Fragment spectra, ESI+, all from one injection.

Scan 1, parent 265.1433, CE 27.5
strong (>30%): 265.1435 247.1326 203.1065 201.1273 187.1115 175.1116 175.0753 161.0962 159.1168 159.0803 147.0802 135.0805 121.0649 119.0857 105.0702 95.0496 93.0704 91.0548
The ion is C15H21O4+. (p = 1.00).
Assigned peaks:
- m/z 265.1435 C15H21O4+ precursor
- m/z 247.1326 C15H19O3+ (loss of H2O)
- m/z 203.1065 C13H15O2+ (loss of C2H6O2)
- m/z 201.1273 C14H17O+ (loss of CH2O2 + H2O)
- m/z 187.1115 C13H15O+ (loss of C2H6O3)
- m/z 175.1116 C12H15O+ (loss of C3H6O3)
- m/z 175.0753 C11H11O2+ (loss of C4H10O2)
- m/z 161.0962 C11H13O+
- m/z 159.1168 C12H15+
- m/z 159.0803 C11H11O+
- m/z 147.0802 C10H11O+
- m/z 135.0805 C9H11O+
- m/z 121.0649 C8H9O+
- m/z 119.0857 C9H11+
- m/z 105.0702 C8H9+
- m/z 95.0496 C6H7O+
- m/z 93.0704 C7H9+
- m/z 91.0548 C7H7+

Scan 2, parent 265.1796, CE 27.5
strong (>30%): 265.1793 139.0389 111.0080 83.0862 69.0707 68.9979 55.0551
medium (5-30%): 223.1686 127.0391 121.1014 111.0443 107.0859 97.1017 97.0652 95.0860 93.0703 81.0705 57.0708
The ion is C16H25O3+. (p = 0.99).
Assigned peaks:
- m/z 265.1793 C16H25O3+ precursor
- m/z 223.1686 C14H23O2+ (loss of C2H2O)
- m/z 139.0389 C7H7O3+
- m/z 127.0391 C6H7O3+
- m/z 121.1014 C9H13+
- m/z 111.0443 C6H7O2+
- m/z 111.0080 C5H3O3+
- m/z 107.0859 C8H11+
- m/z 97.1017 C7H13+
- m/z 97.0652 C6H9O+
- m/z 95.0860 C7H11+
- m/z 93.0703 C7H9+
- m/z 83.0862 C6H11+
- m/z 81.0705 C6H9+
- m/z 69.0707 C5H9+
- m/z 68.9979 C3HO2+
- m/z 57.0708 C4H9+
- m/z 55.0551 C4H7+
Candidates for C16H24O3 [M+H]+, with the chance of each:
- 4-hydroxy-6-undec-10-enylpyran-2-one, C=CCCCCCCCCCc1cc(O)cc(=O)o1, p=15%
- something else, p=85%

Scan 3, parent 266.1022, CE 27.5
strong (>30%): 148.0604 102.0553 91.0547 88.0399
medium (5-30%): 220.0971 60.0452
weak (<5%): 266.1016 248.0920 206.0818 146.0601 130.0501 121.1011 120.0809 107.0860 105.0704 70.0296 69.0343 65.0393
Ion C13H16NO5+, likely [M+H]+ of C13H15NO5; structure open. Class: Carboxylic acids and derivatives. (p = 0.99).
Assigned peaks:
- m/z 266.1016 C13H16NO5+ precursor
- m/z 220.0971 C12H14NO3+ (loss of CH2O2)
- m/z 148.0604 C5H10NO4+
- m/z 102.0553 C4H8NO2+
- m/z 91.0547 C7H7+
- m/z 88.0399 C3H6NO2+
- m/z 60.0452 C2H6NO+

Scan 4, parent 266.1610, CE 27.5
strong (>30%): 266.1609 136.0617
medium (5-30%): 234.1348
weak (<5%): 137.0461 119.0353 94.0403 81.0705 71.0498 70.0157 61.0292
Ion C12H20N5O2+, likely [M+H]+ of C12H19N5O2; structure open. Class: Imidazopyrimidines. (p = 0.99).
Assigned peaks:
- m/z 266.1609 C12H20N5O2+ precursor
- m/z 234.1348 C11H16N5O+ (loss of CH4O)
- m/z 136.0617 C5H6N5+

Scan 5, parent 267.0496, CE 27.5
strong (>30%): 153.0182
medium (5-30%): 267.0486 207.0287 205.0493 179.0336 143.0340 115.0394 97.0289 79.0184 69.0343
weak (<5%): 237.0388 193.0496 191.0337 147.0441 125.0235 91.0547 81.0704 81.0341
The ion is C12H11O7+. (p = 0.99).
Assigned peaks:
- m/z 267.0486 C12H11O7+ precursor
- m/z 237.0388 C11H9O6+ (loss of CH2O)
- m/z 207.0287 C10H7O5+ (loss of C2H4O2)
- m/z 205.0493 C11H9O4+ (loss of CH2O3)
- m/z 193.0496 C10H9O4+ (loss of C2H2O3)
- m/z 191.0337 C10H7O4+ (loss of C2H4O3)
- m/z 179.0336 C9H7O4+ (loss of C3H4O3)
- m/z 153.0182 C7H5O4+
- m/z 147.0441 C9H7O2+
- m/z 143.0340 C6H7O4+
- m/z 125.0235 C6H5O3+
- m/z 115.0394 C5H7O3+
- m/z 97.0289 C5H5O2+
- m/z 91.0547 C7H7+
- m/z 81.0341 C5H5O+
- m/z 79.0184 C5H3O+
- m/z 69.0343 C4H5O+

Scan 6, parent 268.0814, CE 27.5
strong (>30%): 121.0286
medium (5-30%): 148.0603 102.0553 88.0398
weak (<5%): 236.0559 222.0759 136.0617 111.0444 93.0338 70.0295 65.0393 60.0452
Ion C12H14NO6+, likely [M+H]+ of C12H13NO6; structure open. Class: Carboxylic acids and derivatives. (p = 0.97).
Assigned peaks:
- m/z 148.0603 C5H10NO4+
- m/z 121.0286 C7H5O2+
- m/z 102.0553 C4H8NO2+
- m/z 88.0398 C3H6NO2+
Candidates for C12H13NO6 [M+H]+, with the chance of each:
- 2-[(2-hydroxybenzoyl)amino]pentanedioic acid, O=C(O)CCC(NC(=O)c1ccccc1O)C(=O)O, p=28%
- 2-[(4-hydroxybenzoyl)amino]pentanedioic acid, O=C(O)CCC(NC(=O)c1ccc(O)cc1)C(=O)O, p=7%
- something else, p=65%

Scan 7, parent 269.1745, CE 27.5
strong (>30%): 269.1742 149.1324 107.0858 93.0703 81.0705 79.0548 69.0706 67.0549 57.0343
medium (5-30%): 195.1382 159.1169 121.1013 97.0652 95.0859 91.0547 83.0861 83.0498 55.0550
The ion is C15H25O4+. (p = 1.00).
Assigned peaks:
- m/z 269.1742 C15H25O4+ precursor
- m/z 195.1382 C12H19O2+ (loss of C3H6O2)
- m/z 159.1169 C12H15+
- m/z 149.1324 C11H17+
- m/z 121.1013 C9H13+
- m/z 107.0858 C8H11+
- m/z 97.0652 C6H9O+
- m/z 95.0859 C7H11+
- m/z 93.0703 C7H9+
- m/z 91.0547 C7H7+
- m/z 83.0861 C6H11+
- m/z 83.0498 C5H7O+
- m/z 81.0705 C6H9+
- m/z 79.0548 C6H7+
- m/z 69.0706 C5H9+
- m/z 67.0549 C5H7+
- m/z 57.0343 C3H5O+
- m/z 55.0550 C4H7+

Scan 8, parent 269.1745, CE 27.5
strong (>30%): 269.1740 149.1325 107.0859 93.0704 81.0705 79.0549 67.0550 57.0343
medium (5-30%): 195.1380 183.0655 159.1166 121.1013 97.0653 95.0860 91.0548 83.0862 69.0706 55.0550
The ion is C15H25O4+. (p = 1.00).
Assigned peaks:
- m/z 269.1740 C15H25O4+ precursor
- m/z 195.1380 C12H19O2+ (loss of C3H6O2)
- m/z 183.0655 C9H11O4+ (loss of C6H14)
- m/z 159.1166 C12H15+
- m/z 149.1325 C11H17+
- m/z 121.1013 C9H13+
- m/z 107.0859 C8H11+
- m/z 97.0653 C6H9O+
- m/z 95.0860 C7H11+
- m/z 93.0704 C7H9+
- m/z 91.0548 C7H7+
- m/z 83.0862 C6H11+
- m/z 81.0705 C6H9+
- m/z 79.0549 C6H7+
- m/z 69.0706 C5H9+
- m/z 67.0550 C5H7+
- m/z 57.0343 C3H5O+
- m/z 55.0550 C4H7+

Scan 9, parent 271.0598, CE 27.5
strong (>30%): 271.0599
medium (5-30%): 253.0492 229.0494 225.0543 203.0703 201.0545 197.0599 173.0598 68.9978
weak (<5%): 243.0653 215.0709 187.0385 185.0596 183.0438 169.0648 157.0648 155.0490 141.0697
The ion is C15H11O5+. (p = 1.00).
Assigned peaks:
- m/z 271.0599 C15H11O5+ precursor
- m/z 253.0492 C15H9O4+ (loss of H2O)
- m/z 243.0653 C14H11O4+ (loss of CO)
- m/z 229.0494 C13H9O4+ (loss of C2H2O)
- m/z 225.0543 C14H9O3+ (loss of CH2O2)
- m/z 215.0709 C13H11O3+ (loss of C2O2)
- m/z 201.0545 C12H9O3+ (loss of C3H2O2)
- m/z 197.0599 C13H9O2+ (loss of C2H2O3)
- m/z 187.0385 C11H7O3+ (loss of C4H4O2)
- m/z 185.0596 C12H9O2+ (loss of C3H2O3)
- m/z 183.0438 C12H7O2+ (loss of C3H4O3)
- m/z 173.0598 C11H9O2+ (loss of C4H2O3)
- m/z 169.0648 C12H9O+
- m/z 157.0648 C11H9O+
- m/z 155.0490 C11H7O+
- m/z 141.0697 C11H9+
- m/z 68.9978 C3HO2+

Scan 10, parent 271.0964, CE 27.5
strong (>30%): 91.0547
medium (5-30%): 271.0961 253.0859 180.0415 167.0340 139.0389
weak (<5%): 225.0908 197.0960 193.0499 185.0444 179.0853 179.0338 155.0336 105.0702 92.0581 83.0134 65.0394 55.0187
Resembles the [M+H]+ spectrum of 2',4',6'-Trihydroxydihydrochalcone (O=C(CCc1ccccc1)c1c(O)cc(O)cc1O, m/z 259.0965); the precursor differs by +C. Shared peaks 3, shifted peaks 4. That gives C16H14O4 ([M+H]+). The scaffold is a hypothesis. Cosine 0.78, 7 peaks.
Assigned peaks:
- m/z 271.0961 C16H15O4+ precursor
- m/z 253.0859 C16H13O3+ (loss of H2O)
- m/z 193.0499 C10H9O4+ (loss of C6H6)
- m/z 167.0340 C8H7O4+
- m/z 155.0336 C7H7O4+
- m/z 139.0389 C7H7O3+
- m/z 105.0702 C8H9+
- m/z 91.0547 C7H7+

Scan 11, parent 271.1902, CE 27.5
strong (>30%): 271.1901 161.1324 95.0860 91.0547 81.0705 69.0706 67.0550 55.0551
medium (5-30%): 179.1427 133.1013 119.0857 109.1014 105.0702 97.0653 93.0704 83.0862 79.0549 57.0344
The ion is C15H27O4+. (p = 1.00).
Assigned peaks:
- m/z 271.1901 C15H27O4+ precursor
- m/z 179.1427 C12H19O+ (loss of C3H8O3)
- m/z 161.1324 C12H17+
- m/z 133.1013 C10H13+
- m/z 119.0857 C9H11+
- m/z 109.1014 C8H13+
- m/z 105.0702 C8H9+
- m/z 97.0653 C6H9O+
- m/z 95.0860 C7H11+
- m/z 93.0704 C7H9+
- m/z 91.0547 C7H7+
- m/z 83.0862 C6H11+
- m/z 81.0705 C6H9+
- m/z 79.0549 C6H7+
- m/z 69.0706 C5H9+
- m/z 67.0550 C5H7+
- m/z 57.0344 C3H5O+
- m/z 55.0551 C4H7+

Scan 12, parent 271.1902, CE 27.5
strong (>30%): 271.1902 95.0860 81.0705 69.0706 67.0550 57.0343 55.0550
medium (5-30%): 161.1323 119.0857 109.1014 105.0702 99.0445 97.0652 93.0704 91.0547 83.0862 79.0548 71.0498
The ion is C15H27O4+. (p = 1.00).
Assigned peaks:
- m/z 271.1902 C15H27O4+ precursor
- m/z 161.1323 C12H17+
- m/z 119.0857 C9H11+
- m/z 109.1014 C8H13+
- m/z 105.0702 C8H9+
- m/z 99.0445 C5H7O2+
- m/z 97.0652 C6H9O+
- m/z 95.0860 C7H11+
- m/z 93.0704 C7H9+
- m/z 91.0547 C7H7+
- m/z 83.0862 C6H11+
- m/z 81.0705 C6H9+
- m/z 79.0548 C6H7+
- m/z 71.0498 C4H7O+
- m/z 69.0706 C5H9+
- m/z 67.0550 C5H7+
- m/z 57.0343 C3H5O+
- m/z 55.0550 C4H7+

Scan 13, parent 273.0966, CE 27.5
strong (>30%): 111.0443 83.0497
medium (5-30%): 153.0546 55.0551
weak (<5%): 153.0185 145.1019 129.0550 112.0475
The ion is C12H17O7+. (p = 0.99).
Assigned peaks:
- m/z 153.0546 C8H9O3+
- m/z 111.0443 C6H7O2+
- m/z 83.0497 C5H7O+
- m/z 55.0551 C4H7+

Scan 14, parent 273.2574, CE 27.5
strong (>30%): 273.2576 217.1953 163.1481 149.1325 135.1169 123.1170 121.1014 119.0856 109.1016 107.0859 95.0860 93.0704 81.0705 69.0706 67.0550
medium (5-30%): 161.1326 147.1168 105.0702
The ion is C20H33+. (p = 1.00).
Assigned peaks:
- m/z 273.2576 C20H33+ precursor
- m/z 217.1953 C16H25+ (loss of C4H8)
- m/z 163.1481 C12H19+
- m/z 161.1326 C12H17+
- m/z 149.1325 C11H17+
- m/z 147.1168 C11H15+
- m/z 135.1169 C10H15+
- m/z 123.1170 C9H15+
- m/z 121.1014 C9H13+
- m/z 119.0856 C9H11+
- m/z 109.1016 C8H13+
- m/z 107.0859 C8H11+
- m/z 105.0702 C8H9+
- m/z 95.0860 C7H11+
- m/z 93.0704 C7H9+
- m/z 81.0705 C6H9+
- m/z 69.0706 C5H9+
- m/z 67.0550 C5H7+

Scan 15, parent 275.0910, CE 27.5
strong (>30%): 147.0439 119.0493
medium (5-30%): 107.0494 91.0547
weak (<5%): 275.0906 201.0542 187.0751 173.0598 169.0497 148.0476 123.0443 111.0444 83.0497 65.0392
Ion C15H15O5+; neutral C15H14O5, RDBE 9; structure open.
Assigned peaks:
- m/z 275.0906 C15H15O5+ precursor
- m/z 147.0439 C9H7O2+
- m/z 119.0493 C8H7O+
- m/z 107.0494 C7H7O+
- m/z 91.0547 C7H7+

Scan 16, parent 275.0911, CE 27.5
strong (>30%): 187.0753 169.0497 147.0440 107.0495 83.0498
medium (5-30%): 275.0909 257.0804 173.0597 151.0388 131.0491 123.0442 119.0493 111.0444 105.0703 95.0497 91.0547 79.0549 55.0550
The ion is C15H15O5+. (p = 0.99).
Assigned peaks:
- m/z 275.0909 C15H15O5+ precursor
- m/z 257.0804 C15H13O4+ (loss of H2O)
- m/z 187.0753 C12H11O2+ (loss of C3H4O3)
- m/z 173.0597 C11H9O2+
- m/z 169.0497 C8H9O4+
- m/z 151.0388 C8H7O3+
- m/z 147.0440 C9H7O2+
- m/z 131.0491 C9H7O+
- m/z 123.0442 C7H7O2+
- m/z 119.0493 C8H7O+
- m/z 111.0444 C6H7O2+
- m/z 107.0495 C7H7O+
- m/z 105.0703 C8H9+
- m/z 95.0497 C6H7O+
- m/z 91.0547 C7H7+
- m/z 83.0498 C5H7O+
- m/z 79.0549 C6H7+
- m/z 55.0550 C4H7+

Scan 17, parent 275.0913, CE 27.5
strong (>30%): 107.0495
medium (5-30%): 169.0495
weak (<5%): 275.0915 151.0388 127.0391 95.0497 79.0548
phloretin, O=C(CCc1ccc(O)cc1)c1c(O)cc(O)cc1O; C15H14O5, [M+H]+. No standard was run. Class: Linear 1,3-diarylpropanoids. (p = 0.93).
Assigned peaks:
- m/z 275.0915 C15H15O5+ precursor
- m/z 169.0495 C8H9O4+
- m/z 107.0495 C7H7O+ hydroxybenzyl
Candidates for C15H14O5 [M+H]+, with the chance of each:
- phloretin, O=C(CCc1ccc(O)cc1)c1c(O)cc(O)cc1O, p=93%
- something else, p=7%

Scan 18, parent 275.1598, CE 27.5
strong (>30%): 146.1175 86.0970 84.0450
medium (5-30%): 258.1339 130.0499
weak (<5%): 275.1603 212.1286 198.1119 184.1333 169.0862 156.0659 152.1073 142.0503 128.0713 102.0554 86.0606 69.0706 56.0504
Ion C12H23N2O5+, likely [M+H]+ of C12H22N2O5; structure open. (p = 1.00).
Assigned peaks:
- m/z 275.1603 C12H23N2O5+ precursor
- m/z 258.1339 C12H20NO5+ (loss of NH3)
- m/z 146.1175 C7H16NO2+
- m/z 130.0499 C5H8NO3+
- m/z 86.0970 C5H12N+
- m/z 84.0450 C4H6NO+
Candidates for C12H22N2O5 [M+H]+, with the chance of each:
- COC(=O)C(CC(C)C)NC(=O)CCC(N)C(=O)O (in silico), p=23%
- something else, p=77%

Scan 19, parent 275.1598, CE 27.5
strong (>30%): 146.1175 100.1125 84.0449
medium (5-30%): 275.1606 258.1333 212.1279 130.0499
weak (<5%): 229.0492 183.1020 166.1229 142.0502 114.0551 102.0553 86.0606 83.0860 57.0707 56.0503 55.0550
Ion C12H23N2O5+, likely [M+H]+ of C12H22N2O5; structure open. Class: Carboxylic acids and derivatives. (p = 0.99).
Assigned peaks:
- m/z 275.1606 C12H23N2O5+ precursor
- m/z 258.1333 C12H20NO5+ (loss of NH3)
- m/z 212.1279 C11H18NO3+ (loss of CH5NO2)
- m/z 146.1175 C7H16NO2+
- m/z 130.0499 C5H8NO3+
- m/z 100.1125 C6H14N+
- m/z 86.0606 C4H8NO+
- m/z 84.0449 C4H6NO+
Candidates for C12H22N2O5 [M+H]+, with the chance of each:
- CCCCCC(NC(=O)CCC(N)C(=O)O)C(=O)O (in silico), p=11%
- something else, p=89%

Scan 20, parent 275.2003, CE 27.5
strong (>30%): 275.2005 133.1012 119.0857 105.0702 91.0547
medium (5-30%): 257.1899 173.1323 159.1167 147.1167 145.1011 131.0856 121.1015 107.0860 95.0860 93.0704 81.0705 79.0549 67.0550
The ion is C18H27O2+. Class: Fatty Acyls. (p = 1.00).
Assigned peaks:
- m/z 275.2005 C18H27O2+ precursor
- m/z 257.1899 C18H25O+ (loss of H2O)
- m/z 173.1323 C13H17+
- m/z 159.1167 C12H15+
- m/z 147.1167 C11H15+
- m/z 145.1011 C11H13+
- m/z 133.1012 C10H13+
- m/z 131.0856 C10H11+
- m/z 121.1015 C9H13+
- m/z 119.0857 C9H11+
- m/z 107.0860 C8H11+
- m/z 105.0702 C8H9+
- m/z 95.0860 C7H11+
- m/z 93.0704 C7H9+
- m/z 91.0547 C7H7+
- m/z 81.0705 C6H9+
- m/z 79.0549 C6H7+
- m/z 67.0550 C5H7+

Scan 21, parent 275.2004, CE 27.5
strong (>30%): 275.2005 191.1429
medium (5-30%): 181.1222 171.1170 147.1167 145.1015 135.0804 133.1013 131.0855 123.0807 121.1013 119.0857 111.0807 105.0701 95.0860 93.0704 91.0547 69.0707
The ion is C18H27O2+. (p = 1.00).
Assigned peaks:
- m/z 275.2005 C18H27O2+ precursor
- m/z 191.1429 C13H19O+ (loss of C5H8O)
- m/z 181.1222 C11H17O2+ (loss of C7H10)
- m/z 171.1170 C13H15+
- m/z 147.1167 C11H15+
- m/z 145.1015 C11H13+
- m/z 135.0804 C9H11O+
- m/z 133.1013 C10H13+
- m/z 131.0855 C10H11+
- m/z 123.0807 C8H11O+
- m/z 121.1013 C9H13+
- m/z 119.0857 C9H11+
- m/z 111.0807 C7H11O+
- m/z 105.0701 C8H9+
- m/z 95.0860 C7H11+
- m/z 93.0704 C7H9+
- m/z 91.0547 C7H7+
- m/z 69.0707 C5H9+
Candidates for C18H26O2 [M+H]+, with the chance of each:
- CC(=O)C=CC=C(C)C=CC12OC1(C)CCCC2(C)C, p=36%
- CC(=O)CCC=C(C)C=CC1=C(C)C(=O)CCC1(C)C, p=17%
- CC(=O)CCC=C(C)C=CC1C(C)=CC(=O)CC1(C)C, p=4%
- CC(=O)C=CC1(C)C(C)CCC2(C)C(C)=CC(=O)CC21, p=4%
- something else, p=39%

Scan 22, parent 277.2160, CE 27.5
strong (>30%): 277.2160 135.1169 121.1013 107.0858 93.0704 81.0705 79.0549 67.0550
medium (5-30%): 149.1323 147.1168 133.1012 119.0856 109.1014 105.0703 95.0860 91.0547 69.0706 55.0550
The ion is C18H29O2+. Class: Fatty Acyls. (p = 1.00).
Assigned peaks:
- m/z 277.2160 C18H29O2+ precursor
- m/z 149.1323 C11H17+
- m/z 147.1168 C11H15+
- m/z 135.1169 C10H15+
- m/z 133.1012 C10H13+
- m/z 121.1013 C9H13+
- m/z 119.0856 C9H11+
- m/z 109.1014 C8H13+
- m/z 107.0858 C8H11+
- m/z 105.0703 C8H9+
- m/z 95.0860 C7H11+
- m/z 93.0704 C7H9+
- m/z 91.0547 C7H7+
- m/z 81.0705 C6H9+
- m/z 79.0549 C6H7+
- m/z 69.0706 C5H9+
- m/z 67.0550 C5H7+
- m/z 55.0550 C4H7+

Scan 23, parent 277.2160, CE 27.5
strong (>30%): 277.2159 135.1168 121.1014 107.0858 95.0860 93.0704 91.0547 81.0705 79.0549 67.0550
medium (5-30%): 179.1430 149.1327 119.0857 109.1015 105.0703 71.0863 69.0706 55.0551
The ion is C18H29O2+. (p = 1.00).
Assigned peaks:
- m/z 277.2159 C18H29O2+ precursor
- m/z 179.1430 C12H19O+ (loss of C6H10O)
- m/z 149.1327 C11H17+
- m/z 135.1168 C10H15+
- m/z 121.1014 C9H13+
- m/z 119.0857 C9H11+
- m/z 109.1015 C8H13+
- m/z 107.0858 C8H11+
- m/z 105.0703 C8H9+
- m/z 95.0860 C7H11+
- m/z 93.0704 C7H9+
- m/z 91.0547 C7H7+
- m/z 81.0705 C6H9+
- m/z 79.0549 C6H7+
- m/z 71.0863 C5H11+
- m/z 69.0706 C5H9+
- m/z 67.0550 C5H7+
- m/z 55.0551 C4H7+

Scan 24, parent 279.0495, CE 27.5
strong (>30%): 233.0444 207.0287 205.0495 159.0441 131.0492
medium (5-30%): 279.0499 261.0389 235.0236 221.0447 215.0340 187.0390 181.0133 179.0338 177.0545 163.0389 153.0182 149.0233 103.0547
Ion C13H11O7+, likely [M+H]+ of C13H10O7; structure open. (p = 0.77).
Assigned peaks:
- m/z 279.0499 C13H11O7+ precursor
- m/z 261.0389 C13H9O6+ (loss of H2O)
- m/z 235.0236 C11H7O6+ (loss of C2H4O)
- m/z 233.0444 C12H9O5+ (loss of CH2O2)
- m/z 221.0447 C11H9O5+ (loss of C2H2O2)
- m/z 215.0340 C12H7O4+ (loss of CH2O2 + H2O)
- m/z 207.0287 C10H7O5+ (loss of C3H4O2)
- m/z 205.0495 C11H9O4+ (loss of C2H2O3)
- m/z 187.0390 C11H7O3+ (loss of C2H4O4)
- m/z 181.0133 C8H5O5+ (loss of C5H6O2)
- m/z 179.0338 C9H7O4+
- m/z 177.0545 C10H9O3+
- m/z 163.0389 C9H7O3+
- m/z 159.0441 C10H7O2+
- m/z 153.0182 C7H5O4+
- m/z 149.0233 C8H5O3+
- m/z 131.0492 C9H7O+
- m/z 103.0547 C8H7+

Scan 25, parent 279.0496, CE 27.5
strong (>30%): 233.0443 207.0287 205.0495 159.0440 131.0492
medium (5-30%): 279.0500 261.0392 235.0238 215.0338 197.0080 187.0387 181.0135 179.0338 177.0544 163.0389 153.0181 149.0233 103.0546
The ion is C13H11O7+. (p = 0.99).
Assigned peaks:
- m/z 279.0500 C13H11O7+ precursor
- m/z 261.0392 C13H9O6+ (loss of H2O)
- m/z 235.0238 C11H7O6+ (loss of C2H4O)
- m/z 233.0443 C12H9O5+ (loss of CH2O2)
- m/z 215.0338 C12H7O4+ (loss of CH2O2 + H2O)
- m/z 207.0287 C10H7O5+ (loss of C3H4O2)
- m/z 205.0495 C11H9O4+ (loss of C2H2O3)
- m/z 197.0080 C8H5O6+ (loss of C5H6O)
- m/z 187.0387 C11H7O3+ (loss of C2H4O4)
- m/z 181.0135 C8H5O5+ (loss of C5H6O2)
- m/z 179.0338 C9H7O4+
- m/z 177.0544 C10H9O3+
- m/z 163.0389 C9H7O3+
- m/z 159.0440 C10H7O2+
- m/z 153.0181 C7H5O4+
- m/z 149.0233 C8H5O3+
- m/z 131.0492 C9H7O+
- m/z 103.0546 C8H7+

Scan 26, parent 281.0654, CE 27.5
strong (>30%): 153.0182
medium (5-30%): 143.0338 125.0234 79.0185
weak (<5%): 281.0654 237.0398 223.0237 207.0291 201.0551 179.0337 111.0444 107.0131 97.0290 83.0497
Ion C13H13O7+, likely [M+H]+ of C13H12O7; structure open. Class: Benzene and substituted derivatives. (p = 0.75).
Assigned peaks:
- m/z 281.0654 C13H13O7+ precursor
- m/z 153.0182 C7H5O4+
- m/z 143.0338 C6H7O4+
- m/z 125.0234 C6H5O3+
- m/z 111.0444 C6H7O2+
- m/z 79.0185 C5H3O+

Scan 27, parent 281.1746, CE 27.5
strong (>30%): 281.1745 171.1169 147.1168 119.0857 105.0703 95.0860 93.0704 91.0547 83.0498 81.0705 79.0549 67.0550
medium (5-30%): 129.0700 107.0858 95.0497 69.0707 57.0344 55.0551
The ion is C16H25O4+. (p = 1.00).
Assigned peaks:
- m/z 281.1745 C16H25O4+ precursor
- m/z 171.1169 C13H15+
- m/z 147.1168 C11H15+
- m/z 129.0700 C10H9+
- m/z 119.0857 C9H11+
- m/z 107.0858 C8H11+
- m/z 105.0703 C8H9+
- m/z 95.0860 C7H11+
- m/z 95.0497 C6H7O+
- m/z 93.0704 C7H9+
- m/z 91.0547 C7H7+
- m/z 83.0498 C5H7O+
- m/z 81.0705 C6H9+
- m/z 79.0549 C6H7+
- m/z 69.0707 C5H9+
- m/z 67.0550 C5H7+
- m/z 57.0344 C3H5O+
- m/z 55.0551 C4H7+

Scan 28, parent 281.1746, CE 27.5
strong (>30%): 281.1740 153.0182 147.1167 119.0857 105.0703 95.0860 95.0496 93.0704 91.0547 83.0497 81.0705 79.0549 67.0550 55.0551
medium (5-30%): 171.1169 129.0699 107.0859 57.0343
The ion is C16H25O4+. (p = 1.00).
Assigned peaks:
- m/z 281.1740 C16H25O4+ precursor
- m/z 171.1169 C13H15+
- m/z 153.0182 C7H5O4+
- m/z 147.1167 C11H15+
- m/z 129.0699 C10H9+
- m/z 119.0857 C9H11+
- m/z 107.0859 C8H11+
- m/z 105.0703 C8H9+
- m/z 95.0860 C7H11+
- m/z 95.0496 C6H7O+
- m/z 93.0704 C7H9+
- m/z 91.0547 C7H7+
- m/z 83.0497 C5H7O+
- m/z 81.0705 C6H9+
- m/z 79.0549 C6H7+
- m/z 67.0550 C5H7+
- m/z 57.0343 C3H5O+
- m/z 55.0551 C4H7+

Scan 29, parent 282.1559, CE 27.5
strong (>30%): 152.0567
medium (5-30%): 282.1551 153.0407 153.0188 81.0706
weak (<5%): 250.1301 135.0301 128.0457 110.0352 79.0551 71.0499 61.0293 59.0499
Ion C12H20N5O3+, likely [M+H]+ of C12H19N5O3; structure open. Class: Imidazopyrimidines. (p = 0.99).
Assigned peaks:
- m/z 282.1551 C12H20N5O3+ precursor
- m/z 153.0407 C5H5N4O2+
- m/z 152.0567 C5H6N5O+
- m/z 81.0706 C6H9+

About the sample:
Species named by the depositors: Morella rubra
MS platform: Q Exactive
Title: Reference metabolome of Morella rubra, several tissues, redundant spectra removed
